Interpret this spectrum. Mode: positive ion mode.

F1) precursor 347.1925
{"mz": [86.097,216.098,105.066,60.045,110.071,257.124,181.061,141.103,72.081,275.125,70.065,186.124,84.081,239.114,330.165,69.070,159.092,74.060,283.126,329.180,199.071,324.145,197.128,214.119,258.099,272.175,156.076,243.133,300.169,164.034,116.071,87.100,143.118,70.029,120.065,242.150], "i": [1.00,0.67,0.38,0.35,0.31,0.16,0.11,0.11,0.09,0.09,0.09,0.08,0.08,0.08,0.08,0.07,0.07,0.07,0.06,0.06,0.05,0.05,0.05,0.05,0.05,0.05,0.05,0.05,0.05,0.04,0.04,0.04,0.04,0.04,0.04,0.04], "assignment": ["C5H12N+","C8H14N3O4+","C3H9N2O2+","C2H6NO+","C5H8N3+","C10H17N4O4+ loss of C4H10O2","C8H9N2O3+","C7H13N2O+","C4H10N+","","C4H8N+","C8H16N3O2+","C5H10N+","","C14H24N3O6+ loss of NH3","C5H9+","C10H11N2+","C3H8NO+","","","C8H11N2O4+","","C10H17N2O2+","C9H16N3O3+","","","C6H10N3O2+","","","C8H6NO3+","C5H10NO2+","","","","",""]}
Call: Ion C14H27N4O6+, likely [M+H]+ of C14H26N4O6; structure open. Elutes at 3.9 min. CE 30.

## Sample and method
MS platform: Thermo Q Exactive Orbitrap
Run type: pooled QC
Run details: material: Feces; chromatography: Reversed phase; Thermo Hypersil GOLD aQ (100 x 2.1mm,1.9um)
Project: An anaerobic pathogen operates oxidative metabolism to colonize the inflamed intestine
